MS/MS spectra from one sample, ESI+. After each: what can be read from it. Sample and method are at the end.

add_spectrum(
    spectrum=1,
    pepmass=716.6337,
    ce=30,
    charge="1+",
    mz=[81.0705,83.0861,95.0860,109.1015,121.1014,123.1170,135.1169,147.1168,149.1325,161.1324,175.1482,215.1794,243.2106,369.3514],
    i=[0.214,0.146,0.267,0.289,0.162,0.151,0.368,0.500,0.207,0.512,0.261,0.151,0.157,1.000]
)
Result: CE 22:5, C49H78O2, [M+NH4]+; cholesteryl ester by its class-specific fragments. RT 28.2 min.
Fragment ions: m/z 81.0705 C6H9+ | m/z 83.0861 C6H11+ | m/z 95.0860 C7H11+ | m/z 109.1015 C8H13+ | m/z 121.1014 C9H13+ | m/z 123.1170 C9H15+ | m/z 135.1169 C10H15+ | m/z 147.1168 C11H15+ | m/z 149.1325 C11H17+ | m/z 161.1324 C12H17+ | m/z 175.1482 C13H19+ | m/z 215.1794 C16H23+ | m/z 243.2106 C18H27+ | m/z 369.3514 C27H45+

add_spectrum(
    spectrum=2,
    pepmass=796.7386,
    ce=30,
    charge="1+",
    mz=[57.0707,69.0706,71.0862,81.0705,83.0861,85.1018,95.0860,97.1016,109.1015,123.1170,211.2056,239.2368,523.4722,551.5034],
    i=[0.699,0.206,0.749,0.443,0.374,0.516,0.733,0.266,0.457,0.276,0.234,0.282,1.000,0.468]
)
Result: [M+NH4]+ of TG 46:0, C49H94O6 (rule-based lipid annotation). RT 28.2 min.
Fragment ions: m/z 57.0707 C4H9+ | m/z 69.0706 C5H9+ | m/z 71.0862 C5H11+ | m/z 81.0705 C6H9+ | m/z 83.0861 C6H11+ | m/z 85.1018 C6H13+ | m/z 95.0860 C7H11+ | m/z 97.1016 C7H13+ | m/z 109.1015 C8H13+ | m/z 123.1170 C9H15+ | m/z 211.2056 C14H27O+ | m/z 239.2368 C16H31O+ | m/z 523.4722 C33H63O4+ | m/z 551.5034 C35H67O4+

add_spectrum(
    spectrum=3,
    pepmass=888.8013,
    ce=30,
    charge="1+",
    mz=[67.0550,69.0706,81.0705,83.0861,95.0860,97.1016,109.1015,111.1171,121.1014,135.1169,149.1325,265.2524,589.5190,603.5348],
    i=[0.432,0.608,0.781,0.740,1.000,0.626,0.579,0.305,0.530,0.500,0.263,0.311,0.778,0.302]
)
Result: Level 3: TG 53:3 | C56H102O6 | [M+NH4]+. RT 28.2 min.
Fragment ions: m/z 67.0550 C5H7+ | m/z 69.0706 C5H9+ | m/z 81.0705 C6H9+ | m/z 83.0861 C6H11+ | m/z 95.0860 C7H11+ | m/z 97.1016 C7H13+ | m/z 109.1015 C8H13+ | m/z 111.1171 C8H15+ | m/z 121.1014 C9H13+ | m/z 135.1169 C10H15+ | m/z 149.1325 C11H17+ | m/z 265.2524 C18H33O+ | m/z 589.5190 C38H69O4+ | m/z 603.5348 C39H71O4+

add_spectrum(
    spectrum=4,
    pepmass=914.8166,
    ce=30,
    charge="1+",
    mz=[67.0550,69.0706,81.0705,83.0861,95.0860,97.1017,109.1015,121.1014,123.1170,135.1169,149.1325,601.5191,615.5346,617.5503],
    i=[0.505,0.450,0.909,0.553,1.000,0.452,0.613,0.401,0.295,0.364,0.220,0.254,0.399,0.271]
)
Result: Ion formula probably C58H108NO6+. RT 28.3 min.
Fragment ions: m/z 67.0550 C5H7+ | m/z 69.0706 C5H9+ | m/z 81.0705 C6H9+ | m/z 83.0861 C6H11+ | m/z 95.0860 C7H11+ | m/z 97.1017 C7H13+ | m/z 109.1015 C8H13+ | m/z 121.1014 C9H13+ | m/z 123.1170 C9H15+ | m/z 135.1169 C10H15+ | m/z 149.1325 C11H17+ | m/z 601.5191 C39H69O4+ | m/z 615.5346 C40H71O4+ | m/z 617.5503 C40H73O4+

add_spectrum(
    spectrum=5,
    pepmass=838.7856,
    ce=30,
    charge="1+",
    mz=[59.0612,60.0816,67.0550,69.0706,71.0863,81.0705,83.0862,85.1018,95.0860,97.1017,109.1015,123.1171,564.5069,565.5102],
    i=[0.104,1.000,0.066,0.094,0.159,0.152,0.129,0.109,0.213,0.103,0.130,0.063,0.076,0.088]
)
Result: The ion is C52H104NO6+. Class: Glycerolipids. Estimated probability 0.96. RT 28.3 min.
Fragment ions: m/z 67.0550 C5H7+ | m/z 69.0706 C5H9+ | m/z 71.0863 C5H11+ | m/z 81.0705 C6H9+ | m/z 83.0862 C6H11+ | m/z 85.1018 C6H13+ | m/z 95.0860 C7H11+ | m/z 97.1017 C7H13+ | m/z 109.1015 C8H13+ | m/z 123.1171 C9H15+

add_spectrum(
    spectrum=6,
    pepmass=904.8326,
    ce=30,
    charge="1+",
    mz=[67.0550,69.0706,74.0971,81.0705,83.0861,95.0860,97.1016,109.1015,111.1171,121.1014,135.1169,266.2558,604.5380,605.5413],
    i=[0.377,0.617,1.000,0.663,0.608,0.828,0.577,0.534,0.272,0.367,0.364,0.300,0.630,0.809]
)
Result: The ion is C57H110NO6+. Class: Glycerolipids. Estimated probability 1.00. RT 28.3 min.
Fragment ions: m/z 67.0550 C5H7+ | m/z 69.0706 C5H9+ | m/z 81.0705 C6H9+ | m/z 83.0861 C6H11+ | m/z 95.0860 C7H11+ | m/z 97.1016 C7H13+ | m/z 109.1015 C8H13+ | m/z 111.1171 C8H15+ | m/z 121.1014 C9H13+ | m/z 135.1169 C10H15+

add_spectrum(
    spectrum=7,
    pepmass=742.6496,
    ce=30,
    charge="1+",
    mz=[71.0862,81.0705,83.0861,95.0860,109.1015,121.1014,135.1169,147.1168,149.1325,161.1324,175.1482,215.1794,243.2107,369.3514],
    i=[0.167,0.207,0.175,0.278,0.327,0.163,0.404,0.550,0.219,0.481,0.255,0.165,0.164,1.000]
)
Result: Level 3: CE 24:6 | C51H80O2 | [M+NH4]+. Double-bond position and branching are not determined. RT 28.3 min.
Fragment ions: m/z 71.0862 C5H11+ | m/z 81.0705 C6H9+ | m/z 83.0861 C6H11+ | m/z 95.0860 C7H11+ | m/z 109.1015 C8H13+ | m/z 121.1014 C9H13+ | m/z 135.1169 C10H15+ | m/z 147.1168 C11H15+ | m/z 149.1325 C11H17+ | m/z 161.1324 C12H17+ | m/z 175.1482 C13H19+ | m/z 215.1794 C16H23+ | m/z 243.2107 C18H27+ | m/z 369.3514 C27H45+

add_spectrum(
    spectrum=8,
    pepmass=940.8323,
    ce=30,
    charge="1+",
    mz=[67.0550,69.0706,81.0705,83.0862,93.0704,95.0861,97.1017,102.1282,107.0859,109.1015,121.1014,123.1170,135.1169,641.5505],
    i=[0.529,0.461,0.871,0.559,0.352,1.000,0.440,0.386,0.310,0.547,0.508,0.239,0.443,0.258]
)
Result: The ion is C60H110NO6+. Class: Glycerolipids. Estimated probability 0.99. RT 28.3 min.
Fragment ions: m/z 67.0550 C5H7+ | m/z 69.0706 C5H9+ | m/z 81.0705 C6H9+ | m/z 83.0862 C6H11+ | m/z 93.0704 C7H9+ | m/z 95.0861 C7H11+ | m/z 97.1017 C7H13+ | m/z 107.0859 C8H11+ | m/z 109.1015 C8H13+ | m/z 121.1014 C9H13+ | m/z 123.1170 C9H15+ | m/z 135.1169 C10H15+ | m/z 641.5505 C42H73O4+

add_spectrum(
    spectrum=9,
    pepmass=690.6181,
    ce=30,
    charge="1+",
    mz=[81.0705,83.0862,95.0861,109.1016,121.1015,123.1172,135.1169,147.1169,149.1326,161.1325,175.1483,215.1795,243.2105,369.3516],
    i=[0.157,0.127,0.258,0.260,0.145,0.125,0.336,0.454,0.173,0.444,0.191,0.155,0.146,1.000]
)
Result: Fragments are those of a cholesteryl ester. Mass fits CE 20:4, C47H76O2, as [M+NH4]+. RT 28.4 min.
Fragment ions: m/z 81.0705 C6H9+ | m/z 83.0862 C6H11+ | m/z 95.0861 C7H11+ | m/z 109.1016 C8H13+ | m/z 121.1015 C9H13+ | m/z 123.1172 C9H15+ | m/z 135.1169 C10H15+ | m/z 147.1169 C11H15+ | m/z 149.1326 C11H17+ | m/z 161.1325 C12H17+ | m/z 175.1483 C13H19+ | m/z 215.1795 C16H23+ | m/z 243.2105 C18H27+ | m/z 369.3516 C27H45+

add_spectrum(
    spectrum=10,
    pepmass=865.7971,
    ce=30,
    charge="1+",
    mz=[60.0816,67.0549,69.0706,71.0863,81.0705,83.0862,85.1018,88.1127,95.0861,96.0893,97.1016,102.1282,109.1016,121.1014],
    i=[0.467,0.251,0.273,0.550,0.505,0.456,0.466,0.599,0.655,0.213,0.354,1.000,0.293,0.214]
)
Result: The ion is C53H105N2O6+. Another ion of the same compound would help confirm this. Estimated probability 0.97. RT 28.4 min.
Fragment ions: m/z 60.0816 C3H10N+ | m/z 67.0549 C5H7+ | m/z 69.0706 C5H9+ | m/z 71.0863 C5H11+ | m/z 81.0705 C6H9+ | m/z 83.0862 C6H11+ | m/z 85.1018 C6H13+ | m/z 88.1127 C5H14N+ | m/z 95.0861 C7H11+ | m/z 97.1016 C7H13+ | m/z 102.1282 C6H16N+ | m/z 109.1016 C8H13+ | m/z 121.1014 C9H13+

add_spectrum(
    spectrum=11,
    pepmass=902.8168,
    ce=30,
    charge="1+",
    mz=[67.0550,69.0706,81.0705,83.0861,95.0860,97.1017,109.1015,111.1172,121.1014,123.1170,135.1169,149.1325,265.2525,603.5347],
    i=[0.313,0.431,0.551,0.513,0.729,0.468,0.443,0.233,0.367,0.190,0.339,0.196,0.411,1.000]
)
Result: [M+NH4]+ of TG 54:3, C57H104O6 (rule-based lipid annotation). RT 28.4 min.
Fragment ions: m/z 67.0550 C5H7+ | m/z 69.0706 C5H9+ | m/z 81.0705 C6H9+ | m/z 83.0861 C6H11+ | m/z 95.0860 C7H11+ | m/z 97.1017 C7H13+ | m/z 109.1015 C8H13+ | m/z 111.1172 C8H15+ | m/z 121.1014 C9H13+ | m/z 123.1170 C9H15+ | m/z 135.1169 C10H15+ | m/z 149.1325 C11H17+ | m/z 265.2525 C18H33O+ | m/z 603.5347 C39H71O4+

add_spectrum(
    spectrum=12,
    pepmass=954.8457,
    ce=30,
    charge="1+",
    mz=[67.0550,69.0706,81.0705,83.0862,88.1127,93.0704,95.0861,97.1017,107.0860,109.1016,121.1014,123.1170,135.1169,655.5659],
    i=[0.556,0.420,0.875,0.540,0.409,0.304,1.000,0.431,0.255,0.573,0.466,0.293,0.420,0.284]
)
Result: The ion is C61H112NO6+. Class: Glycerolipids. Estimated probability 1.00. RT 28.4 min.
Fragment ions: m/z 67.0550 C5H7+ | m/z 69.0706 C5H9+ | m/z 81.0705 C6H9+ | m/z 83.0862 C6H11+ | m/z 93.0704 C7H9+ | m/z 95.0861 C7H11+ | m/z 97.1017 C7H13+ | m/z 107.0860 C8H11+ | m/z 109.1016 C8H13+ | m/z 121.1014 C9H13+ | m/z 123.1170 C9H15+ | m/z 135.1169 C10H15+ | m/z 655.5659 C43H75O4+

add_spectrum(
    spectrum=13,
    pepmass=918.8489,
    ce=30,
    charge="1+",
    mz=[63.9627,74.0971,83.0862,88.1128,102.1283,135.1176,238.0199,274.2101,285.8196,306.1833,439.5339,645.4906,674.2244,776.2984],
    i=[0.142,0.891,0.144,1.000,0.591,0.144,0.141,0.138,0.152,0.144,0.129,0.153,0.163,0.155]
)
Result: The ion is C58H112NO6+. Estimated probability 0.92. RT 28.5 min.
Fragment ions: m/z 83.0862 C6H11+ | m/z 135.1176 C10H15+ | m/z 306.1833 C18H26O4+•

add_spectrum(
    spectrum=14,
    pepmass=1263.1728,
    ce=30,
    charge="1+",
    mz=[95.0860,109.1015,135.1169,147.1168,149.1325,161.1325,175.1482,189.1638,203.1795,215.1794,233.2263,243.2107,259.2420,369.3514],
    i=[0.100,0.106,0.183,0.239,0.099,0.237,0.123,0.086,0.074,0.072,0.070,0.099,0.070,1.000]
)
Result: Lipid CE 16:1 (C43H74O2, [2M+NH4]+); chains and positions are not fixed. Another ion of the same compound would help confirm this. Estimated probability 0.91. RT 28.5 min.
Fragment ions: m/z 95.0860 C7H11+ | m/z 109.1015 C8H13+ | m/z 135.1169 C10H15+ | m/z 147.1168 C11H15+ | m/z 149.1325 C11H17+ | m/z 161.1325 C12H17+ | m/z 175.1482 C13H19+ | m/z 189.1638 C14H21+ | m/z 203.1795 C15H23+ | m/z 215.1794 C16H23+ | m/z 233.2263 C17H29+ | m/z 243.2107 C18H27+ | m/z 259.2420 C19H31+ | m/z 369.3514 C27H45+

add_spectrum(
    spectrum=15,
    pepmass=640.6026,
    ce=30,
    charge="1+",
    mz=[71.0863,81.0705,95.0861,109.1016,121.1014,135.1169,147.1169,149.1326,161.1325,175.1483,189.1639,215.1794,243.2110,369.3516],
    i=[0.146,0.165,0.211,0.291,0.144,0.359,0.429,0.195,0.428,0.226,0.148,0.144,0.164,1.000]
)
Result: Lipid: CE 16:1 (C43H74O2, [M+NH4]+). The chain is known only by its carbons and double bonds. RT 28.5 min.
Fragment ions: m/z 71.0863 C5H11+ | m/z 81.0705 C6H9+ | m/z 95.0861 C7H11+ | m/z 109.1016 C8H13+ | m/z 121.1014 C9H13+ | m/z 135.1169 C10H15+ | m/z 147.1169 C11H15+ | m/z 149.1326 C11H17+ | m/z 161.1325 C12H17+ | m/z 175.1483 C13H19+ | m/z 189.1639 C14H21+ | m/z 215.1794 C16H23+ | m/z 243.2110 C18H27+ | m/z 369.3516 C27H45+

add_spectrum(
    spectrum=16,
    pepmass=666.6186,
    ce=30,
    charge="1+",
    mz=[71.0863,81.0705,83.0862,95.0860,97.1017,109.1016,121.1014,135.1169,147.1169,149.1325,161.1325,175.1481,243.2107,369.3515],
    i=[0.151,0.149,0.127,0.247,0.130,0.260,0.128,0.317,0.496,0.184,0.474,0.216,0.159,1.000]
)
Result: Lipid: CE 18:2 (C45H76O2, [M+NH4]+). RT 28.5 min.
Fragment ions: m/z 71.0863 C5H11+ | m/z 81.0705 C6H9+ | m/z 83.0862 C6H11+ | m/z 95.0860 C7H11+ | m/z 97.1017 C7H13+ | m/z 109.1016 C8H13+ | m/z 121.1014 C9H13+ | m/z 135.1169 C10H15+ | m/z 147.1169 C11H15+ | m/z 149.1325 C11H17+ | m/z 161.1325 C12H17+ | m/z 175.1481 C13H19+ | m/z 243.2107 C18H27+ | m/z 369.3515 C27H45+

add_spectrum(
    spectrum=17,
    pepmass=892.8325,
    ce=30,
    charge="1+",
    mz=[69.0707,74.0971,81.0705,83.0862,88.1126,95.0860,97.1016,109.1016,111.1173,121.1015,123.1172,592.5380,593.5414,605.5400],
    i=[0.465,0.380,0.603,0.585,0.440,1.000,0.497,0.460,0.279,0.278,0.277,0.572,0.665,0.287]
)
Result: The ion is C56H110NO6+. Class: Glycerolipids. Estimated probability 0.99. RT 28.5 min.
Fragment ions: m/z 69.0707 C5H9+ | m/z 81.0705 C6H9+ | m/z 83.0862 C6H11+ | m/z 95.0860 C7H11+ | m/z 97.1016 C7H13+ | m/z 109.1016 C8H13+ | m/z 111.1173 C8H15+ | m/z 121.1015 C9H13+ | m/z 123.1172 C9H15+ | m/z 605.5400 C38H71NO4+•

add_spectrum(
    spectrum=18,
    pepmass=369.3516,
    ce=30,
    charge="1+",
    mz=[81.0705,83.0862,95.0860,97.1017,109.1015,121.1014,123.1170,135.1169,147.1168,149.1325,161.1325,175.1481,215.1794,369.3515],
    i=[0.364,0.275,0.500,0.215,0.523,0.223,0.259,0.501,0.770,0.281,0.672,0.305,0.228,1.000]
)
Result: The ion is C27H45+. Class: Steroids and steroid derivatives. May be an in-source fragment. Estimated probability 1.00. RT 28.5 min.
Fragment ions: m/z 81.0705 C6H9+ | m/z 83.0862 C6H11+ | m/z 95.0860 C7H11+ | m/z 97.1017 C7H13+ | m/z 109.1015 C8H13+ | m/z 121.1014 C9H13+ | m/z 123.1170 C9H15+ | m/z 135.1169 C10H15+ | m/z 147.1168 C11H15+ | m/z 149.1325 C11H17+ | m/z 161.1325 C12H17+ | m/z 175.1481 C13H19+ | m/z 215.1794 C16H23+ | m/z 369.3515 C27H45+ precursor

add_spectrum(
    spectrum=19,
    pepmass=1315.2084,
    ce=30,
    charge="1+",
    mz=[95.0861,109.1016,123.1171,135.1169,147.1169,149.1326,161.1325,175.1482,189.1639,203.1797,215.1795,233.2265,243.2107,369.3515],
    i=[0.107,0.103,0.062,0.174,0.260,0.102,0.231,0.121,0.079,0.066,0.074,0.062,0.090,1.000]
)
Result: Lipid CE 18:2 (C45H76O2, [2M+NH4]+); chains and positions are not fixed. Another ion of the same compound would help confirm this. Estimated probability 0.91. RT 28.5 min.
Fragment ions: m/z 95.0861 C7H11+ | m/z 109.1016 C8H13+ | m/z 123.1171 C9H15+ | m/z 135.1169 C10H15+ | m/z 147.1169 C11H15+ | m/z 149.1326 C11H17+ | m/z 161.1325 C12H17+ | m/z 175.1482 C13H19+ | m/z 189.1639 C14H21+ | m/z 203.1797 C15H23+ | m/z 215.1795 C16H23+ | m/z 233.2265 C17H29+ | m/z 243.2107 C18H27+ | m/z 369.3515 C27H45+

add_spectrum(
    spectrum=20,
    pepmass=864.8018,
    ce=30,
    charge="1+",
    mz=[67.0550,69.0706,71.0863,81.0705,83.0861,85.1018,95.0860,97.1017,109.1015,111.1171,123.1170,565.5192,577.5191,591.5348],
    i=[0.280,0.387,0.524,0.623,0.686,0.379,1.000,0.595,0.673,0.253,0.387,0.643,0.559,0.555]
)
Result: Level 3: TG 51:1 | C54H102O6 | [M+NH4]+. Sum composition; the individual chains are not resolved. RT 28.6 min.
Fragment ions: m/z 67.0550 C5H7+ | m/z 69.0706 C5H9+ | m/z 71.0863 C5H11+ | m/z 81.0705 C6H9+ | m/z 83.0861 C6H11+ | m/z 85.1018 C6H13+ | m/z 95.0860 C7H11+ | m/z 97.1017 C7H13+ | m/z 109.1015 C8H13+ | m/z 111.1171 C8H15+ | m/z 123.1170 C9H15+ | m/z 565.5192 C36H69O4+ | m/z 577.5191 C37H69O4+ | m/z 591.5348 C38H71O4+

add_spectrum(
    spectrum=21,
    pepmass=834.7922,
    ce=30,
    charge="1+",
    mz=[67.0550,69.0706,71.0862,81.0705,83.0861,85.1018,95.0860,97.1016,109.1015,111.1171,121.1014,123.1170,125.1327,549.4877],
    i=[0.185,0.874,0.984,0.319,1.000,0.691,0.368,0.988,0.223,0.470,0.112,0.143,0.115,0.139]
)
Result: Likely formula C53H100O5 ([M+NH4]+, ion C53H104NO5+). Class: Glycerolipids. Estimated probability 0.97. RT 28.6 min.
Fragment ions: m/z 67.0550 C5H7+ | m/z 69.0706 C5H9+ | m/z 71.0862 C5H11+ | m/z 81.0705 C6H9+ | m/z 83.0861 C6H11+ | m/z 85.1018 C6H13+ | m/z 95.0860 C7H11+ | m/z 97.1016 C7H13+ | m/z 109.1015 C8H13+ | m/z 111.1171 C8H15+ | m/z 121.1014 C9H13+ | m/z 123.1170 C9H15+ | m/z 125.1327 C9H17+ | m/z 549.4877 C35H65O4+

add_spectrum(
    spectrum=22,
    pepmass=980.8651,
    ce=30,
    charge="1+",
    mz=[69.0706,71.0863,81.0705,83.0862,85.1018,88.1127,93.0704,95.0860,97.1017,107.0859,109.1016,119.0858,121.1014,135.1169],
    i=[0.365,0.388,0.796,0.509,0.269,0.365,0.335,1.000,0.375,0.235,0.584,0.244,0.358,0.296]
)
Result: The ion is C63H114NO6+. Class: Glycerolipids. Estimated probability 0.93. RT 28.6 min.
Fragment ions: m/z 69.0706 C5H9+ | m/z 71.0863 C5H11+ | m/z 81.0705 C6H9+ | m/z 83.0862 C6H11+ | m/z 85.1018 C6H13+ | m/z 93.0704 C7H9+ | m/z 95.0860 C7H11+ | m/z 97.1017 C7H13+ | m/z 107.0859 C8H11+ | m/z 109.1016 C8H13+ | m/z 119.0858 C9H11+ | m/z 121.1014 C9H13+ | m/z 135.1169 C10H15+

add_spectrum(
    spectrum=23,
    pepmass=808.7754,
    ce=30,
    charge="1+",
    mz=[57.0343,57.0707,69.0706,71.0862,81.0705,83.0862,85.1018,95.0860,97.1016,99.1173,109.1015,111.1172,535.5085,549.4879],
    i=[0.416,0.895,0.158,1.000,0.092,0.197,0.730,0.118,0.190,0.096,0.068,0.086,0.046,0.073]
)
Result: Likely formula C51H98O5 ([M+NH4]+, ion C51H102NO5+). Class: Glycerolipids. Estimated probability 0.98. RT 28.6 min.
Fragment ions: m/z 57.0343 C3H5O+ | m/z 57.0707 C4H9+ | m/z 69.0706 C5H9+ | m/z 71.0862 C5H11+ | m/z 81.0705 C6H9+ | m/z 83.0862 C6H11+ | m/z 85.1018 C6H13+ | m/z 95.0860 C7H11+ | m/z 97.1016 C7H13+ | m/z 99.1173 C7H15+ | m/z 109.1015 C8H13+ | m/z 111.1172 C8H15+ | m/z 535.5085 C35H67O3+

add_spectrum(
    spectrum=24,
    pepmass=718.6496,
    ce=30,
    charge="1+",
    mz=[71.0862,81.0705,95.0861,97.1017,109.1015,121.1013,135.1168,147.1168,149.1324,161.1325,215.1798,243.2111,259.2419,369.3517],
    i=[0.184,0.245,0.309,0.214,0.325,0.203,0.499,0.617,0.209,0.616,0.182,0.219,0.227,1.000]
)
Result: [M+NH4]+ of CE 22:4, C49H80O2 (rule-based lipid annotation). Double-bond position and branching are not determined. RT 28.7 min.
Fragment ions: m/z 71.0862 C5H11+ | m/z 81.0705 C6H9+ | m/z 95.0861 C7H11+ | m/z 97.1017 C7H13+ | m/z 109.1015 C8H13+ | m/z 121.1013 C9H13+ | m/z 135.1168 C10H15+ | m/z 147.1168 C11H15+ | m/z 149.1324 C11H17+ | m/z 161.1325 C12H17+ | m/z 215.1798 C16H23+ | m/z 243.2111 C18H27+ | m/z 259.2419 C19H31+ | m/z 369.3517 C27H45+

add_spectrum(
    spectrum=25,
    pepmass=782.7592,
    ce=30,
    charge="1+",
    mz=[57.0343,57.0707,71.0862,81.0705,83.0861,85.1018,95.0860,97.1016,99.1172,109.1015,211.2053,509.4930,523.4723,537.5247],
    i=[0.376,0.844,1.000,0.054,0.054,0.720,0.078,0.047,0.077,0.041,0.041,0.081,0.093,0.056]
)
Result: Likely formula C49H96O5 ([M+NH4]+, ion C49H100NO5+). Class: Glycerolipids. Estimated probability 0.94. RT 28.7 min.
Fragment ions: m/z 57.0343 C3H5O+ | m/z 57.0707 C4H9+ | m/z 71.0862 C5H11+ | m/z 81.0705 C6H9+ | m/z 83.0861 C6H11+ | m/z 85.1018 C6H13+ | m/z 95.0860 C7H11+ | m/z 97.1016 C7H13+ | m/z 99.1172 C7H15+ | m/z 109.1015 C8H13+ | m/z 211.2053 C14H27O+ | m/z 509.4930 C33H65O3+ | m/z 537.5247 C35H69O3+

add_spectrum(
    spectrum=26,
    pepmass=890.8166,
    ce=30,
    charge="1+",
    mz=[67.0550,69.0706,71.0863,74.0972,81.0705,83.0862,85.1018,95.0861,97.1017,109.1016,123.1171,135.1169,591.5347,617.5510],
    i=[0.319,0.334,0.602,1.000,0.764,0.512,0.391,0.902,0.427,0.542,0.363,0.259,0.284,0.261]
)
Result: The ion is C56H108NO6+. Class: Glycerolipids. Estimated probability 0.99. RT 28.8 min.
Fragment ions: m/z 67.0550 C5H7+ | m/z 69.0706 C5H9+ | m/z 71.0863 C5H11+ | m/z 81.0705 C6H9+ | m/z 83.0862 C6H11+ | m/z 85.1018 C6H13+ | m/z 95.0861 C7H11+ | m/z 97.1017 C7H13+ | m/z 109.1016 C8H13+ | m/z 123.1171 C9H15+ | m/z 135.1169 C10H15+ | m/z 591.5347 C38H71O4+ | m/z 617.5510 C40H73O4+

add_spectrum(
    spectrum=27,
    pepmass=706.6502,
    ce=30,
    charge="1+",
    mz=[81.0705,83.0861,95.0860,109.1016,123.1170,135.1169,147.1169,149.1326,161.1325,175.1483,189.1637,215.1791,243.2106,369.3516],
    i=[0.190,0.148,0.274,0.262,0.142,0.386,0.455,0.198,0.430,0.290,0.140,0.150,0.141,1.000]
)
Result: Level 3: CE 21:3 | C48H80O2 | [M+NH4]+. Double-bond position and branching are not determined. RT 28.8 min.
Fragment ions: m/z 81.0705 C6H9+ | m/z 83.0861 C6H11+ | m/z 95.0860 C7H11+ | m/z 109.1016 C8H13+ | m/z 123.1170 C9H15+ | m/z 135.1169 C10H15+ | m/z 147.1169 C11H15+ | m/z 149.1326 C11H17+ | m/z 161.1325 C12H17+ | m/z 175.1483 C13H19+ | m/z 189.1637 C14H21+ | m/z 215.1791 C16H23+ | m/z 243.2106 C18H27+ | m/z 369.3516 C27H45+

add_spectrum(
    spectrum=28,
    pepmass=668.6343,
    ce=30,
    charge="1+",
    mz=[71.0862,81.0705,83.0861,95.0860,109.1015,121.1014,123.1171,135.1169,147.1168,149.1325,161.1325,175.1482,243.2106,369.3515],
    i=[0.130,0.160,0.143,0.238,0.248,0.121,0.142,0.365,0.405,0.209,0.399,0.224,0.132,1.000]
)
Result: [M+NH4]+ of CE 18:1, C45H78O2 (rule-based lipid annotation). RT 28.8 min.
Fragment ions: m/z 71.0862 C5H11+ | m/z 81.0705 C6H9+ | m/z 83.0861 C6H11+ | m/z 95.0860 C7H11+ | m/z 109.1015 C8H13+ | m/z 121.1014 C9H13+ | m/z 123.1171 C9H15+ | m/z 135.1169 C10H15+ | m/z 147.1168 C11H15+ | m/z 149.1325 C11H17+ | m/z 161.1325 C12H17+ | m/z 175.1482 C13H19+ | m/z 243.2106 C18H27+ | m/z 369.3515 C27H45+

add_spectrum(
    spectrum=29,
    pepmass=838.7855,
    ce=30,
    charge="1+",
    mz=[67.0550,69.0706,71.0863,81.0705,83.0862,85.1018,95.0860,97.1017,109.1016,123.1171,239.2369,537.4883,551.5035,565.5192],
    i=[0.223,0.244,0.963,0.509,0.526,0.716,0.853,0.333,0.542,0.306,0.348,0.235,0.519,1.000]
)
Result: Lipid: TG 49:0 (C52H100O6, [M+NH4]+). Sum composition; the individual chains are not resolved. RT 28.8 min.
Fragment ions: m/z 67.0550 C5H7+ | m/z 69.0706 C5H9+ | m/z 71.0863 C5H11+ | m/z 81.0705 C6H9+ | m/z 83.0862 C6H11+ | m/z 85.1018 C6H13+ | m/z 95.0860 C7H11+ | m/z 97.1017 C7H13+ | m/z 109.1016 C8H13+ | m/z 123.1171 C9H15+ | m/z 239.2369 C16H31O+ | m/z 537.4883 C34H65O4+ | m/z 551.5035 C35H67O4+ | m/z 565.5192 C36H69O4+

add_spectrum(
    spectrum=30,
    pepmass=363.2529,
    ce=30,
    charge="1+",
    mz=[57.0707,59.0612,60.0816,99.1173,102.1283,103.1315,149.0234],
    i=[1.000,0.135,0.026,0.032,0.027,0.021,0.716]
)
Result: No annotation. RT 28.8 min.

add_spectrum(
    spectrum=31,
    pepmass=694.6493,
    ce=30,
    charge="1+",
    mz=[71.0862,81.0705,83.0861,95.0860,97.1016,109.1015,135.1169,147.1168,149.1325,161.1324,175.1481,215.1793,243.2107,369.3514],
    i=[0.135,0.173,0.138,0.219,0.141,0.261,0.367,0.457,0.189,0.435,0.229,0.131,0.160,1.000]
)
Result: Fragments are those of a cholesteryl ester. Mass fits CE 20:2, C47H80O2, as [M+NH4]+. RT 28.9 min.
Fragment ions: m/z 71.0862 C5H11+ | m/z 81.0705 C6H9+ | m/z 83.0861 C6H11+ | m/z 95.0860 C7H11+ | m/z 97.1016 C7H13+ | m/z 109.1015 C8H13+ | m/z 135.1169 C10H15+ | m/z 147.1168 C11H15+ | m/z 149.1325 C11H17+ | m/z 161.1324 C12H17+ | m/z 175.1481 C13H19+ | m/z 215.1793 C16H23+ | m/z 243.2107 C18H27+ | m/z 369.3514 C27H45+

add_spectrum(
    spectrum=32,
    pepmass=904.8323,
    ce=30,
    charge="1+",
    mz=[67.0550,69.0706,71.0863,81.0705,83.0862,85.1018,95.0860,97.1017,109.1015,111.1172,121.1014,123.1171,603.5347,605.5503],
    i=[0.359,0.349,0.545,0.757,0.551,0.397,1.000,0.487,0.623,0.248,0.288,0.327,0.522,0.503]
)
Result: [M+NH4]+ of TG 54:2, C57H106O6 (rule-based lipid annotation). RT 28.9 min.
Fragment ions: m/z 67.0550 C5H7+ | m/z 69.0706 C5H9+ | m/z 71.0863 C5H11+ | m/z 81.0705 C6H9+ | m/z 83.0862 C6H11+ | m/z 85.1018 C6H13+ | m/z 95.0860 C7H11+ | m/z 97.1017 C7H13+ | m/z 109.1015 C8H13+ | m/z 111.1172 C8H15+ | m/z 121.1014 C9H13+ | m/z 123.1171 C9H15+ | m/z 603.5347 C39H71O4+ | m/z 605.5503 C39H73O4+

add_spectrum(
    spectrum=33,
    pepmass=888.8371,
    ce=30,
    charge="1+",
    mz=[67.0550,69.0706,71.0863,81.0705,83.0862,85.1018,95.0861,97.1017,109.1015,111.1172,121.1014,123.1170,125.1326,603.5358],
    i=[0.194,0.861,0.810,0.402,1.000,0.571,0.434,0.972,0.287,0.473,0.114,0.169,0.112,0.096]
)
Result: Ion formula probably C57H110NO5+. RT 28.9 min.
Fragment ions: m/z 67.0550 C5H7+ | m/z 69.0706 C5H9+ | m/z 71.0863 C5H11+ | m/z 81.0705 C6H9+ | m/z 83.0862 C6H11+ | m/z 85.1018 C6H13+ | m/z 95.0861 C7H11+ | m/z 97.1017 C7H13+ | m/z 109.1015 C8H13+ | m/z 111.1172 C8H15+ | m/z 121.1014 C9H13+ | m/z 123.1170 C9H15+ | m/z 125.1326 C9H17+ | m/z 603.5358 C39H71O4+

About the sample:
Source: Homo sapiens
MS platform: Thermo Q Exactive Orbitrap
Material: pancreatic cancer cells
Strain: MiaPaCa-2
Extract: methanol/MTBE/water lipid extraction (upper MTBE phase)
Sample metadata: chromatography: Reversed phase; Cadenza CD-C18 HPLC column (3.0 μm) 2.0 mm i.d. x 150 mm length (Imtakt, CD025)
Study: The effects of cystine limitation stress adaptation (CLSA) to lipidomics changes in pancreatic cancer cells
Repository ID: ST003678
